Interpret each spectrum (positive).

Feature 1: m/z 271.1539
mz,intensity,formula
55.055,10,C4H7+
57.034,13,C3H5O+
67.055,56,C5H7+
71.013,4,
71.049,11,C4H7O+
79.054,7,C6H7+
81.070,100,C6H9+
82.073,5,
83.086,8,C6H11+
85.065,15,C5H9O+
91.054,18,C7H7+
93.070,8,C7H9+
95.086,6,C7H11+
97.101,12,C7H13+
105.070,8,C8H9+
107.086,11,C8H11+
109.101,14,C8H13+
123.117,27,C9H15+
125.096,9,C8H13O+
133.101,28,C10H13+
151.112,14,C10H15O+
153.091,4,
169.122,4,C10H17O2+
171.101,4,
187.133,7,C10H19O3+ loss of C4H4O2
189.113,5,C9H17O4+ loss of C5H6O
227.129,6,C12H19O4+ loss of C2H4O
271.154,56,C14H23O5+ (precursor)
Interpretation: Best ion formula, uncertain: C14H23O5+. tR 5.4 min.

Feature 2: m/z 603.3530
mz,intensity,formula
81.070,3,
86.096,4,
93.070,4,
109.101,10,C8H13+
121.101,4,C9H13+
127.112,3,
133.101,4,
135.117,10,C10H15+
149.132,4,
151.076,100,C9H11O2+
153.127,4,
165.091,4,
175.076,12,C11H11O2+
177.092,11,C11H13O2+
177.164,3,
191.107,43,C12H15O2+
203.181,4,
205.122,35,C13H17O2+
217.086,5,C13H13O3+
219.138,4,
245.228,3,
247.097,4,
291.087,5,C15H15O6+
Interpretation: The ion is C34H51O9+. tR 5.6 min.

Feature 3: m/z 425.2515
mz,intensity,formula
96.018,67,
97.026,32,C3H6NaO2+
113.021,16,C3H6NaO3+
156.039,36,
169.047,69,C6H10NaO4+
183.063,9,C7H12NaO4+
211.094,11,C9H16NaO4+
225.110,6,C10H18NaO4+
229.075,18,
237.146,5,C12H22NaO3+
239.089,17,C10H16NaO5+
239.125,10,C11H20NaO4+
247.085,10,
254.149,6,
269.106,7,
269.136,24,C12H22NaO5+
281.136,84,C13H22NaO5+
282.139,6,
295.151,32,C14H24NaO5+
299.146,13,C13H24NaO6+
311.148,8,C14H24NaO6+
313.162,8,C14H26NaO6+
337.162,66,C16H26NaO6+ loss of C5H12O
338.166,6,
351.181,9,
391.246,6,
407.241,8,C21H36NaO6+ loss of H2O
425.251,100,C21H38NaO7+ (precursor)
Interpretation: C21H38NaO7+; most likely C21H38O7 as [M+Na]+. No structure assigned. tR 5.3 min.

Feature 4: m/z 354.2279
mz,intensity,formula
67.055,24,C5H7+
69.070,11,C5H9+
71.086,11,C5H11+
79.054,9,C6H7+
81.070,22,C6H9+
93.070,21,C7H9+
95.086,49,C7H11+
100.112,19,C6H14N+
107.086,9,C8H11+
109.101,35,C8H13+
112.112,24,C7H14N+
119.086,22,C9H11+
121.102,9,C9H13+
135.117,10,C10H15+
137.096,100,C9H13O+
138.092,11,C8H12NO+
163.112,9,C11H15O+
165.091,14,C10H13O2+
169.123,25,C10H17O2+
177.128,9,C12H17O+
184.097,12,C9H14NO3+
276.196,10,C17H26NO2+ loss of C2H6O3
276.232,22,C18H30NO+ loss of CH2O4
277.217,15,C18H29O2+ loss of CH3NO3
281.047,10,
294.207,16,C17H28NO3+ loss of C2H4O2
294.243,70,
354.228,59,C19H32NO5+ (precursor)
Interpretation: Best ion formula, uncertain: C19H32NO5+. tR 5.5 min.

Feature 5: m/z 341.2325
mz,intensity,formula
55.055,5,C4H7+
67.055,45,C5H7+
71.049,5,C4H7O+
71.086,100,C5H11+
79.055,10,C6H7+
81.070,82,C6H9+
83.086,4,
85.065,15,C5H9O+
91.054,26,C7H7+
93.070,7,C7H9+
95.086,17,C7H11+
99.081,92,C6H11O+
105.070,16,C8H9+
107.086,6,C8H11+
109.065,4,
109.101,11,C8H13+
123.117,20,C9H15+
125.096,5,C8H13O+
133.101,26,C10H13+
151.112,11,C10H15O+
169.123,6,C10H17O2+
187.133,5,C10H19O3+
212.108,10,
221.111,6,
267.090,21,
285.077,13,
285.103,19,
341.234,52,C19H33O5+ (precursor)
Interpretation: The ion is C19H33O5+. Another ion of the same compound would help confirm this. tR 5.4 min.

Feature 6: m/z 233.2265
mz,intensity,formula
55.055,5,C4H7+
57.070,4,C4H9+
67.055,52,C5H7+
69.070,11,C5H9+
79.055,13,C6H7+
81.070,83,C6H9+
83.086,11,C6H11+
91.054,4,C7H7+
93.070,17,C7H9+
95.086,74,C7H11+
97.101,3,
105.070,3,
107.086,17,C8H11+
109.101,36,C8H13+
117.071,3,
119.086,4,C9H11+
121.101,56,C9H13+
123.117,15,C9H15+
131.086,4,
135.117,56,C10H15+ loss of C7H14
137.132,5,C10H17+ loss of C7H12
145.101,3,
147.080,4,
149.133,29,C11H17+ loss of C6H12
151.149,15,C11H19+ loss of C6H10
159.118,3,
163.149,5,C12H19+ loss of C5H10
233.227,100,C17H29+ (precursor)
Interpretation: The ion is C17H29+. tR 5.9 min.

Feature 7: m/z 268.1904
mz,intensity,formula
55.018,11,C3H3O+
55.055,7,C4H7+
57.034,8,C3H5O+
67.055,8,C5H7+
69.070,7,C5H9+
79.054,7,C6H7+
81.034,18,C5H5O+
81.070,15,C6H9+
83.049,5,C5H7O+
83.086,12,C6H11+
84.081,7,C5H10N+
91.054,7,C7H7+
93.070,7,C7H9+
95.049,7,C6H7O+
95.086,6,C7H11+
96.044,17,C5H6NO+
97.101,6,C7H13+
105.070,7,C8H9+
111.081,30,C7H11O+
112.112,5,C7H14N+
119.086,8,C9H11+
121.101,6,C9H13+
133.101,6,C10H13+
138.091,10,C8H12NO+
147.117,9,C11H15+
222.186,59,C14H24NO+ loss of CH2O2
245.047,12,
268.191,100,C15H26NO3+ (precursor)
Interpretation: C15H26NO3+; most likely C15H25NO3 as [M+H]+. No structure assigned. tR 5.4 min.

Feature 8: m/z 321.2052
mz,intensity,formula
57.034,21,C3H5O+
67.055,12,C5H7+
79.054,11,C6H7+
81.070,22,C6H9+
83.049,13,C5H7O+
91.054,11,C7H7+
93.070,16,C7H9+
95.086,11,C7H11+
105.070,12,C8H9+
107.049,10,C7H7O+
107.086,13,C8H11+
109.065,15,C7H9O+
111.044,21,C6H7O2+
119.086,13,C9H11+
131.086,10,C10H11+
133.101,10,C10H13+
135.081,15,C9H11O+
147.081,10,C10H11O+
159.081,14,C11H11O+
159.117,9,C12H15+
161.096,12,C11H13O+
163.075,11,C10H11O2+
233.153,15,C15H21O2+ loss of C4H8O2
261.185,11,C17H25O2+ loss of C2H4O2
271.169,11,C18H23O2+ loss of CH6O2
289.180,100,C18H25O3+ loss of CH4O
290.183,10,
321.206,55,C19H29O4+ (precursor)
Interpretation: The ion is C19H29O4+. tR 5.7 min.
Structure candidates for C19H28O4 [M+H]+, most likely first: CCC(=O)C=CC1=C(CCCCCCCC(=O)OC)C(=O)CC1: 0.11 | CCC1=C(C=CC(=O)CCCCCCCC(=O)OC)CCC1=O: 0.08 | something else: 0.81

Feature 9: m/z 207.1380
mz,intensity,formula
55.055,4,C4H7+
67.055,15,C5H7+
69.070,4,C5H9+
79.054,32,C6H7+
81.070,15,C6H9+
91.054,29,C7H7+
93.070,93,C7H9+
95.049,10,C6H7O+
95.086,6,C7H11+
105.070,25,C8H9+
107.086,16,C8H11+
109.065,6,C7H9O+ loss of C6H10O
115.964,6,
117.070,4,
119.086,14,C9H11+ loss of C4H8O2
121.101,5,C9H13+ loss of C4H6O2
129.070,11,C10H9+ loss of C3H10O2
133.101,10,C10H13+ loss of C3H6O2
143.086,7,C11H11+ loss of C2H8O2
145.101,11,C11H13+ loss of C2H6O2
147.117,100,C11H15+ loss of C2H4O2
148.120,4,
161.096,5,C11H13O+ loss of C2H6O
161.133,15,C12H17+ loss of CH2O2
171.117,35,C13H15+ loss of 2 H2O
189.128,22,C13H17O+ loss of H2O
203.059,4,
207.138,32,C13H19O2+ (precursor)
Interpretation: The ion is C13H19O2+. tR 5.9 min.

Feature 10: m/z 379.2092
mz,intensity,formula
96.018,19,
109.026,3,
137.058,6,C6H10NaO2+
149.057,35,C7H10NaO2+
180.112,9,
205.084,23,C10H14NaO3+
209.115,6,C10H18NaO3+
221.115,4,C11H18NaO3+
265.141,20,C13H22NaO4+
277.141,19,C14H22NaO4+
333.167,100,C17H26NaO5+ loss of C2H6O
334.171,6,
361.198,3,
379.208,43,C19H32NaO6+ (precursor)
Interpretation: C19H32NaO6+; most likely C19H32O6 as [M+Na]+. No structure assigned. tR 5.7 min.

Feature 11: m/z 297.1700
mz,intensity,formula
55.055,12,C4H7+
57.034,10,C3H5O+
67.055,39,C5H7+
79.055,21,C6H7+
81.034,13,C5H5O+
81.070,26,C6H9+
91.054,18,C7H7+
93.070,24,C7H9+
95.049,24,C6H7O+
95.086,18,C7H11+
97.101,16,C7H13+
105.070,10,C8H9+
107.049,22,C7H7O+
107.086,15,C8H11+
109.101,10,C8H13+
117.070,15,C9H9+
121.065,13,C8H9O+
121.101,8,C9H13+
125.096,17,C8H13O+
131.086,13,C10H11+
133.101,12,C10H13+
145.101,9,C11H13+
159.117,18,C12H15+
177.127,11,C12H17O+
187.112,12,C13H15O+
205.123,19,C13H17O2+ loss of C3H8O3
223.133,61,C13H19O3+ loss of C3H6O2
297.170,100,C16H25O5+ (precursor)
Interpretation: The ion is C16H25O5+. tR 5.4 min.

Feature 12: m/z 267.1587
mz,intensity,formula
57.034,29,C3H5O+
67.055,28,C5H7+
69.070,14,C5H9+
79.054,26,C6H7+
81.034,100,C5H5O+
81.070,52,C6H9+
83.049,18,C5H7O+
83.086,33,C6H11+
91.054,43,C7H7+
93.070,22,C7H9+
95.049,36,C6H7O+
95.086,22,C7H11+
105.070,36,C8H9+
107.086,15,C8H11+
109.065,13,C7H9O+
111.081,12,C7H11O+
119.086,34,C9H11+
121.101,21,C9H13+
123.117,13,C9H15+
131.086,15,C10H11+
133.101,24,C10H13+
147.117,58,C11H15+
157.101,27,C12H13+
165.128,18,C11H17O+
175.112,29,C12H15O+ loss of C3H8O3
193.122,31,C12H17O2+ loss of C3H6O2
245.047,21,
267.159,100,C15H23O4+ (precursor)
Interpretation: C15H23O4+; most likely C15H22O4 as [M+H]+. No structure assigned. tR 5.4 min.
Structure candidates for C15H22O4 [M+H]+, most likely first: O=C(CCCCCCCc1ccco1)OCC1CO1 (in silico): 0.14 | something else: 0.86

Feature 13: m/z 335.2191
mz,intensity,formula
57.034,18,C3H5O+
67.055,36,C5H7+
69.070,8,C5H9+
79.055,17,C6H7+
81.070,57,C6H9+
83.086,7,C6H11+
91.054,10,C7H7+
93.070,26,C7H9+
95.086,49,C7H11+
105.070,9,C8H9+
107.086,20,C8H11+
109.101,24,C8H13+
119.086,10,C9H11+
121.101,24,C9H13+
123.117,11,C9H15+
131.086,11,C10H11+
133.101,10,C10H13+
135.117,18,C10H15+
145.102,10,C11H13+
147.117,8,C11H15+
149.133,10,C11H17+
159.117,8,C12H15+
161.133,7,C12H17+
163.148,7,C12H19+
173.132,8,C13H17+
243.211,16,C18H27+ loss of H5NaO4
261.221,10,C18H29O+ loss of H3NaO3
335.219,100,C18H32NaO4+ (precursor)
Interpretation: C18H32NaO4+; most likely C18H32O4 as [M+Na]+. No structure assigned. tR 5.8 min.

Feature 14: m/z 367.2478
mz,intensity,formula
55.055,9,C4H7+
57.034,5,C3H5O+
67.055,14,C5H7+
69.070,11,C5H9+
71.086,44,C5H11+
79.054,9,C6H7+
81.070,16,C6H9+
83.086,6,C6H11+
91.054,5,C7H7+
93.070,10,C7H9+
95.049,5,C6H7O+
95.086,10,C7H11+
97.101,13,C7H13+
99.080,33,C6H11O+
107.086,10,C8H11+
109.101,9,C8H13+
121.101,5,C9H13+
125.096,15,C8H13O+
133.101,6,C10H13+
135.117,4,C10H15+
149.133,4,C11H17+
151.112,8,C10H15O+
177.128,8,C12H17O+
189.112,6,C9H17O4+
275.200,20,C18H27O2+ loss of C3H8O3
293.211,100,C18H29O3+ loss of C3H6O2
294.214,7,
367.248,42,C21H35O5+ (precursor)
Interpretation: The ion is C21H35O5+. tR 5.5 min.

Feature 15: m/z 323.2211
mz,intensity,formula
67.055,8,C5H7+
69.070,5,C5H9+
71.050,7,C4H7O+
79.054,13,C6H7+
81.034,5,C5H5O+
81.070,79,C6H9+
93.070,13,C7H9+
95.049,7,C6H7O+
95.086,12,C7H11+
107.049,8,C7H7O+
107.086,8,C8H11+
109.065,100,C7H9O+
119.085,5,C9H11+
121.101,10,C9H13+
123.081,7,C8H11O+
131.086,5,C10H11+
133.101,5,C10H13+
135.081,7,C9H11O+
135.116,9,C10H15+
145.102,6,C11H13+
149.096,8,C10H13O+
159.117,10,C12H15+
177.128,8,C12H17O+
187.112,6,
273.184,10,C18H25O2+ loss of CH6O2
291.196,8,C18H27O3+ loss of CH4O
305.211,16,C19H29O3+ loss of H2O
323.221,19,C19H31O4+ (precursor)
Interpretation: The ion is C19H31O4+. tR 5.3 min.
Structure candidates for C19H30O4 [M+H]+, most likely first: CCC1=C(C=CC(O)CCCCCCCC(=O)OC)CCC1=O: 0.06 | CCC1C=CC(=O)C1C=CC(O)CCCCCCCC(=O)OC: 0.04 | something else: 0.90

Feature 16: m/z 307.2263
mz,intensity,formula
55.055,20,C4H7+
67.055,31,C5H7+
79.054,33,C6H7+
81.070,41,C6H9+
93.070,32,C7H9+
95.086,40,C7H11+
97.101,26,C7H13+
105.070,21,C8H9+
107.049,18,C7H7O+
107.086,59,C8H11+
109.065,24,C7H9O+
119.085,30,C9H11+
121.101,21,C9H13+
125.096,43,C8H13O+
131.086,25,C10H11+
133.101,25,C10H13+
135.081,21,C9H11O+
135.117,20,C10H15+
145.102,25,C11H13+
147.117,21,C11H15+
149.096,49,C10H13O+
159.117,20,C12H15+
203.127,26,
219.138,24,C14H19O2+ loss of C5H12O
237.148,40,C14H21O3+ loss of C5H10
275.201,100,C18H27O2+ loss of CH4O
289.180,52,
307.227,77,C19H31O3+ (precursor)
Interpretation: The ion is C19H31O3+. tR 5.8 min.

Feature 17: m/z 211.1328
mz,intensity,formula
55.055,19,C4H7+
67.055,22,C5H7+
69.034,8,C4H5O+
69.070,10,C5H9+
79.054,20,C6H7+
81.034,100,C5H5O+
81.070,32,C6H9+
83.049,36,C5H7O+
83.086,42,C6H11+
91.054,25,C7H7+
93.070,19,C7H9+
95.049,36,C6H7O+
95.086,12,C7H11+
97.101,10,C7H13+
105.070,23,C8H9+
107.049,11,C7H7O+
107.085,9,C8H11+
111.081,15,C7H11O+
119.086,20,C9H11+ loss of C3H8O3
121.101,10,C9H13+ loss of C3H6O3
129.070,12,C10H9+ loss of C2H10O3
131.085,13,C10H11+ loss of C2H8O3
133.101,17,C10H13+ loss of C2H6O3
147.117,17,C11H15+ loss of CH2O2 + H2O
157.101,24,C12H13+ loss of 3 H2O
175.112,25,C12H15O+ loss of 2 H2O
193.123,42,C12H17O2+ loss of H2O
211.132,20,C12H19O3+ (precursor)
Interpretation: The ion is C12H19O3+. tR 5.8 min.

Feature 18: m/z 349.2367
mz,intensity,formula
57.034,37,C3H5O+
67.055,18,C5H7+
79.054,17,C6H7+
81.070,24,C6H9+
83.086,6,C6H11+
85.065,8,C5H9O+
91.054,22,C7H7+
93.070,27,C7H9+
95.086,19,C7H11+
99.044,8,C5H7O2+
105.070,22,C8H9+
107.086,19,C8H11+
109.065,8,C7H9O+
109.101,9,C8H13+
117.070,14,C9H9+
119.086,27,C9H11+
121.101,12,C9H13+
131.086,22,C10H11+
133.101,22,C10H13+
135.117,12,C10H15+
145.101,16,C11H13+
147.117,10,C11H15+
159.117,11,C12H15+
173.132,7,C13H17+
201.164,7,C15H21+
219.175,100,C15H23O+
275.200,15,C18H27O2+ loss of C3H6O2
349.236,33,C21H33O4+ (precursor)
Interpretation: The ion is C21H33O4+. tR 5.6 min.

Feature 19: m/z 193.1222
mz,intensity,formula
55.055,5,C4H7+
58.066,6,
67.055,13,C5H7+
79.054,11,C6H7+
81.034,100,C5H5O+
81.070,12,C6H9+
83.049,5,C5H7O+
83.086,14,C6H11+
91.054,17,C7H7+
93.070,10,C7H9+
95.049,38,C6H7O+ loss of C6H10O
105.070,12,C8H9+ loss of C4H8O2
107.049,10,C7H7O+ loss of C5H10O
109.065,5,C7H9O+ loss of C5H8O
119.086,14,C9H11+ loss of C3H6O2
121.101,5,C9H13+ loss of C3H4O2
129.070,12,C10H9+ loss of C2H8O2
131.086,9,C10H11+ loss of C2H6O2
133.065,5,C9H9O+ loss of C3H8O
133.101,12,C10H13+ loss of C2H4O2
135.044,22,C8H7O2+ loss of C4H10
147.081,6,C10H11O+ loss of C2H6O
147.117,9,C11H15+ loss of CH2O2
149.096,5,C10H13O+ loss of C2H4O
157.102,9,C12H13+ loss of 2 H2O
175.112,11,C12H15O+ loss of H2O
175.149,4,
193.122,21,C12H17O2+ (precursor)
Interpretation: The ion is C12H17O2+. tR 5.6 min.

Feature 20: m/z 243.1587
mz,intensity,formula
55.055,7,C4H7+
57.034,15,C3H5O+
67.055,48,C5H7+
71.049,12,C4H7O+
79.054,4,
81.070,100,C6H9+
83.086,4,
85.065,22,C5H9O+
91.054,14,C7H7+
93.070,3,
95.086,6,C7H11+
105.070,5,C8H9+
107.086,6,C8H11+
109.101,8,C8H13+
123.117,24,C9H15+
133.101,20,C10H13+
151.112,11,C10H15O+ loss of C3H8O3
169.122,6,C10H17O2+ loss of C3H6O2
187.133,16,C10H19O3+ loss of C3H4O
243.159,39,C13H23O4+ (precursor)
Interpretation: The ion is C13H23O4+. tR 5.4 min.
Structure candidates for C13H22O4 [M+H]+, most likely first: O=C(CCCCCCCC1CO1)OCC1CO1 (in silico): 0.08 | something else: 0.92

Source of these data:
Sample origin: Mus musculus
Instrument: Q Exactive
Preparation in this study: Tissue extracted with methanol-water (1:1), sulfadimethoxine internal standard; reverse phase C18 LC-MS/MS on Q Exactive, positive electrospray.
Extract: methanol-water (1:1)
Material: ileum
Method: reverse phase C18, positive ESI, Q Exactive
Study: ABX 3D Mouse Plates 1-16
Accession: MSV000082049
